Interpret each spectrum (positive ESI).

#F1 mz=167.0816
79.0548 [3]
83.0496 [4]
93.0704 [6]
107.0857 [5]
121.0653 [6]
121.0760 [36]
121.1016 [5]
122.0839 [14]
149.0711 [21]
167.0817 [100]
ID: C8H11N2O2+; most likely C8H10N2O2 as [M+H]+. No structure assigned. Estimated probability 0.96. Eluted at 139 s.
Annotated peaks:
  79.0548 C6H7+ (C2H4N2O2 lost)
  83.0496 C5H7O+ (C3H4N2O lost)
  93.0704 C7H9+ (CH2N2O2 lost)
  121.0760 C7H9N2+ (CH2O2 lost)
  122.0839 C7H10N2+•
  149.0711 C8H9N2O+ (H2O lost)
  167.0817 C8H11N2O2+ (precursor)

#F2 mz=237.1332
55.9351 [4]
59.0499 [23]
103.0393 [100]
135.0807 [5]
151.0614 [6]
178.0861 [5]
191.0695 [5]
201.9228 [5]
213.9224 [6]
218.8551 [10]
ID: C10H21O6+; most likely C10H20O6 as [M+H]+. No structure assigned. Estimated probability 0.95. Eluted at 153 s.
Annotated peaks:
  59.0499 C3H7O+ (C7H14O5 lost)
  103.0393 C4H7O3+ (C6H14O3 lost)
  135.0807 C9H11O+ (CH10O5 lost)

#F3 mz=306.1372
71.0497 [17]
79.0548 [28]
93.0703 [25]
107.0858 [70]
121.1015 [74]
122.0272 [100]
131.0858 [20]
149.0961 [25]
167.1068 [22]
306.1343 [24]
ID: C13H24NO5S+; most likely C13H23NO5S as [M+H]+. No structure assigned. Estimated probability 0.75. Eluted at 157 s.
Annotated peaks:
  71.0497 C4H7O+
  79.0548 C6H7+
  93.0703 C7H9+
  107.0858 C8H11+ (C5H13NO5S lost)
  121.1015 C9H13+ (C4H11NO5S lost)
  122.0272 C3H8NO2S+ (C10H16O3 lost)
  131.0858 C10H11+ (C3H13NO5S lost)
  149.0961 C10H13O+ (C3H11NO4S lost)
  167.1068 C10H15O2+ (C3H9NO3S lost)
  306.1343 C13H24NO5S+ (precursor)

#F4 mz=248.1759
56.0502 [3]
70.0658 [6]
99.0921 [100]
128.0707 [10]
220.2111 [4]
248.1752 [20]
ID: C14H22N3O+; most likely C14H21N3O as [M+H]+. No structure assigned. Estimated probability 1.00. Eluted at 101 s.
Structure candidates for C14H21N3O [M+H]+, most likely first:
  N-(2,6-dimethylphenyl)-2-piperazin-1-ylacetamide, Cc1cccc(C)c1NC(=O)CN1CCNCC1 0.49
  none of these 0.51
Annotated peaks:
  70.0658 C4H8N+ (C10H14N2O lost)
  99.0921 C5H11N2+ (C9H11NO lost)
  248.1752 C14H22N3O+ (precursor)

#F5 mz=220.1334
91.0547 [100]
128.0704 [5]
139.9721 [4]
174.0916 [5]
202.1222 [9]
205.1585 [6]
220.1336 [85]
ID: Composition C13H18NO2+; not identified further. Estimated probability 1.00. Eluted at 97 s.
Annotated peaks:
  91.0547 C7H7+ (C6H11NO2 lost)
  128.0704 C6H10NO2+ (C7H8 lost)
  174.0916 C11H12NO+ (C2H6O lost)
  202.1222 C13H16NO+ (H2O lost)
  220.1336 C13H18NO2+ (precursor)

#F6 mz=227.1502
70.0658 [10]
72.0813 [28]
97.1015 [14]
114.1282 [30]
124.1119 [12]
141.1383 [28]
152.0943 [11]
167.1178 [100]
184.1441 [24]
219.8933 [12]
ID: C10H19N4O2+; most likely C10H18N4O2 as [M+H]+. No structure assigned. Estimated probability 0.94. Eluted at 143 s.
Annotated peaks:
  70.0658 C4H8N+ (C6H11N3O2 lost)
  72.0813 C4H10N+ (C6H9N3O2 lost)
  97.1015 C7H13+ (C3H6N4O2 lost)
  114.1282 C7H16N+ (C3H3N3O2 lost)
  124.1119 C8H14N+ (C2H5N3O2 lost)
  141.1383 C8H17N2+ (C2H2N2O2 lost)
  152.0943 C8H12N2O+•
  167.1178 C9H15N2O+ (CH4N2O lost)
  184.1441 C9H18N3O+ (HNCO lost)

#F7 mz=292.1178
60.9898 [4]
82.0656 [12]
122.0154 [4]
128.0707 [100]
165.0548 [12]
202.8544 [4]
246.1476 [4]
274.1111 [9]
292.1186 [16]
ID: Composition C15H18NO5+; not identified further. Estimated probability 0.99. Eluted at 131 s.
Annotated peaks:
  82.0656 C5H8N+
  128.0707 C6H10NO2+ (C9H8O3 lost)
  165.0548 C9H9O3+ (C6H9NO2 lost)
  292.1186 C15H18NO5+ (precursor)

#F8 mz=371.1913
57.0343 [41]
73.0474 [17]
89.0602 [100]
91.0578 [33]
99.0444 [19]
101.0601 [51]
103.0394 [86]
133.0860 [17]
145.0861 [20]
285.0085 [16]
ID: C15H31O10+; most likely C15H30O10 as [M+H]+. No structure assigned. Estimated probability 0.98. Eluted at 139 s.
Annotated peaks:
  57.0343 C3H5O+
  89.0602 C4H9O2+
  99.0444 C5H7O2+
  101.0601 C5H9O2+
  103.0394 C4H7O3+
  133.0860 C6H13O3+
  145.0861 C7H13O3+

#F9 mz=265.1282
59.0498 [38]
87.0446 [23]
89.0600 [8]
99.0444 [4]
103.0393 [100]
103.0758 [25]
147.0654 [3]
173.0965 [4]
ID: Composition C11H21O7+; not identified further. Estimated probability 0.97. Eluted at 143 s.
Structure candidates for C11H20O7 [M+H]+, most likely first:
  1,3,6,9,12,15-hexaoxacycloheptadecan-4-one, O=C1COCCOCCOCCOCCOCO1 0.06
  1,3,6,9,12,15-hexaoxacycloheptadecan-2-one, O=C1OCCOCCOCCOCCOCCO1 0.04
  none of these 0.90
Annotated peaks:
  59.0498 C3H7O+
  87.0446 C4H7O2+ (C7H14O5 lost)
  89.0600 C4H9O2+ (C7H12O5 lost)
  99.0444 C5H7O2+ (C6H14O5 lost)
  103.0393 C4H7O3+ (C7H14O4 lost)
  103.0758 C5H11O2+ (C6H10O5 lost)

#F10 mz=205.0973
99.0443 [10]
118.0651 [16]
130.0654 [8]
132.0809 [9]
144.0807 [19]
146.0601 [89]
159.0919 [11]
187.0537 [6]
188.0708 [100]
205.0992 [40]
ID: [M+H]+ of Tryptophan (C11H12N2O2); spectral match. c1cccc2c(CC(N)C(=O)O)c[nH]c12 Alternative with the same formula: O=C(O)CNCc1c[nH]c2ccccc12. Belongs to Organoheterocyclic compounds > Indoles and derivatives. Eluted at 107 s.
Annotated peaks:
  118.0651 C8H8N+ (C3H5NO2 lost)
  130.0654 C9H8N+ (C2H5NO2 lost)
  132.0809 C9H10N+ (C2H3NO2 lost)
  144.0807 C10H10N+ (CH3NO2 lost)
  146.0601 C9H8NO+ (C2H5NO lost)
  159.0919 C10H11N2+ (CH2O2 lost)
  188.0708 C11H10NO2+ (NH3 lost)
  205.0992 C11H13N2O2+ (precursor)

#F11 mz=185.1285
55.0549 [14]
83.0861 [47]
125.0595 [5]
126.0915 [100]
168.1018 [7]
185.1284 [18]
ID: Composition C9H17N2O2+; not identified further. Estimated probability 1.00. Eluted at 147 s.
Annotated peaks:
  55.0549 C4H7+ (C5H10N2O2 lost)
  83.0861 C6H11+ (C3H6N2O2 lost)
  125.0595 C7H9O2+ (C2H8N2 lost)
  126.0915 C7H12NO+ (C2H5NO lost)
  168.1018 C9H14NO2+ (NH3 lost)
  185.1284 C9H17N2O2+ (precursor)

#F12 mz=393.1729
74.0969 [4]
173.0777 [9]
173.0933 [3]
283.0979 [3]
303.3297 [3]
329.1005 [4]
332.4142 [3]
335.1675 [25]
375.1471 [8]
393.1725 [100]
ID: C15H30NaO10+; most likely C15H30O10 as [M+Na]+. No structure assigned. Another ion of the same compound would help confirm this. Estimated probability 0.91. Eluted at 145 s.
Annotated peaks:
  173.0777 C6H14NaO4+
  335.1675 C13H28NaO8+ (C2H2O2 lost)
  393.1725 C15H30NaO10+ (precursor)

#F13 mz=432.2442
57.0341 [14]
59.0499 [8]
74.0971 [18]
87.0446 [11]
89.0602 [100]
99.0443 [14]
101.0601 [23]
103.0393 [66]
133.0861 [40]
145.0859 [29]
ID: C17H38NO11+; most likely C17H34O11 as [M+NH4]+. No structure assigned. Estimated probability 0.96. Eluted at 159 s.
Annotated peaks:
  57.0341 C3H5O+
  59.0499 C3H7O+
  87.0446 C4H7O2+
  89.0602 C4H9O2+
  99.0443 C5H7O2+
  101.0601 C5H9O2+
  103.0393 C4H7O3+
  133.0861 C6H13O3+
  145.0859 C7H13O3+

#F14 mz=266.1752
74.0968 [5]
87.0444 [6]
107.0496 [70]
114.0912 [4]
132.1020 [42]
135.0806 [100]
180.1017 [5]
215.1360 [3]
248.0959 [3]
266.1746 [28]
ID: Composition C15H24NO3+; not identified further. Estimated probability 1.00. Eluted at 110 s.
Annotated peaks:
  74.0968 C4H12N+ (C11H12O3 lost)
  87.0444 C4H7O2+ (C11H17NO lost)
  107.0496 C7H7O+ (C8H17NO2 lost)
  114.0912 C6H12NO+ (C9H12O2 lost)
  132.1020 C6H14NO2+ (C9H10O lost)
  135.0806 C9H11O+ (C6H13NO2 lost)
  180.1017 C10H14NO2+ (C5H10O lost)
  266.1746 C15H24NO3+ (precursor)

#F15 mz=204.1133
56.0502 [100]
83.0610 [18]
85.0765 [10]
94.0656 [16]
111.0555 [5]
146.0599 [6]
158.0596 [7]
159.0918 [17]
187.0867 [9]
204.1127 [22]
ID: Composition C11H14N3O+; not identified further. Class: Azoles. May be an in-source fragment. Estimated probability 1.00. Eluted at 157 s.
Annotated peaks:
  56.0502 C3H6N+ (C8H8N2O lost)
  83.0610 C4H7N2+ (C7H7NO lost)
  85.0765 C4H9N2+ (C7H5NO lost)
  94.0656 C6H8N+ (C5H6N2O lost)
  111.0555 C5H7N2O+ (C6H7N lost)
  146.0599 C9H8NO+ (C2H6N2 lost)
  158.0596 C10H8NO+ (CH6N2 lost)
  159.0918 C10H11N2+ (CH3NO lost)
  187.0867 C11H11N2O+ (NH3 lost)
  204.1127 C11H14N3O+ (precursor)

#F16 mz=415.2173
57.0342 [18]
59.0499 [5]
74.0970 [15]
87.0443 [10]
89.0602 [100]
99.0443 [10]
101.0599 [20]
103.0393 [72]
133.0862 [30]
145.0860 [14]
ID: C17H35O11+; most likely C17H34O11 as [M+H]+. No structure assigned. Class: Glycerolipids. Estimated probability 0.99. Eluted at 160 s.
Annotated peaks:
  57.0342 C3H5O+
  59.0499 C3H7O+
  87.0443 C4H7O2+
  89.0602 C4H9O2+
  99.0443 C5H7O2+
  101.0599 C5H9O2+
  103.0393 C4H7O3+
  133.0862 C6H13O3+
  145.0860 C7H13O3+

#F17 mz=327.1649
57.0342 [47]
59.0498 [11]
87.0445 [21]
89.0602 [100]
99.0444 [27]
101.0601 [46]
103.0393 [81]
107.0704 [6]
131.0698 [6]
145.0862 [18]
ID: C13H27O9+; most likely C13H26O9 as [M+H]+. No structure assigned. Estimated probability 0.98. Eluted at 121 s.
Annotated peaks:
  57.0342 C3H5O+
  59.0498 C3H7O+
  87.0445 C4H7O2+
  89.0602 C4H9O2+
  99.0444 C5H7O2+
  101.0601 C5H9O2+
  103.0393 C4H7O3+
  107.0704 C4H11O3+
  131.0698 C6H11O3+ (C7H16O6 lost)
  145.0862 C7H13O3+ (C6H14O6 lost)

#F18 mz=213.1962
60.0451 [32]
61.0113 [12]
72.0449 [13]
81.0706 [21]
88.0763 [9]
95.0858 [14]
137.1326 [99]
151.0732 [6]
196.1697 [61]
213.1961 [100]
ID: Composition C12H25N2O+; not identified further. Estimated probability 0.99. Eluted at 112 s.
Annotated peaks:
  60.0451 C2H6NO+ (C10H19N lost)
  72.0449 C3H6NO+ (C9H19N lost)
  81.0706 C6H9+ (C6H16N2O lost)
  88.0763 C4H10NO+ (C8H15N lost)
  95.0858 C7H11+ (C5H14N2O lost)
  137.1326 C10H17+ (C2H8N2O lost)
  196.1697 C12H22NO+ (NH3 lost)
  213.1961 C12H25N2O+ (precursor)

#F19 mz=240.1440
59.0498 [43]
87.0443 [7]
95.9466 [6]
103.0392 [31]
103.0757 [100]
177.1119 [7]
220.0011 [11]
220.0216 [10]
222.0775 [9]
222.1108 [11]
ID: C9H22NO6+; most likely C9H18O6 as [M+NH4]+. No structure assigned. Estimated probability 0.96. Eluted at 131 s.
Annotated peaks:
  59.0498 C3H7O+ (C6H15NO5 lost)
  87.0443 C4H7O2+ (C5H15NO4 lost)
  103.0392 C4H7O3+ (C5H15NO3 lost)
  103.0757 C5H11O2+ (C4H11NO4 lost)
  177.1119 C8H17O4+ (CH5NO2 lost)

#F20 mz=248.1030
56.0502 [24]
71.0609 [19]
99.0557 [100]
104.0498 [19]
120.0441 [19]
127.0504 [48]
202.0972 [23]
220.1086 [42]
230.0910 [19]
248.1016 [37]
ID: C12H14N3O3+; most likely C12H13N3O3 as [M+H]+. No structure assigned. Estimated probability 0.78. Eluted at 119 s.
Annotated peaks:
  56.0502 C3H6N+ (C9H8N2O3 lost)
  71.0609 C3H7N2+ (C9H7NO3 lost)
  99.0557 C4H7N2O+ (C8H7NO2 lost)
  104.0498 C7H6N+ (C5H8N2O3 lost)
  120.0441 C7H6NO+ (C5H8N2O2 lost)
  127.0504 C5H7N2O2+ (C7H7NO lost)
  202.0972 C11H12N3O+ (CH2O2 lost)
  220.1086 C11H14N3O2+ (CO lost)
  248.1016 C12H14N3O3+ (precursor)

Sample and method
Source given for the study: environmental samples
Instrument: Q Exactive HF
Preparation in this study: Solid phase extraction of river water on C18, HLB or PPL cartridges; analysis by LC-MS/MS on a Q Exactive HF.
Sample: material: river water dissolved organic matter; extract: PPL solid phase extraction
Project: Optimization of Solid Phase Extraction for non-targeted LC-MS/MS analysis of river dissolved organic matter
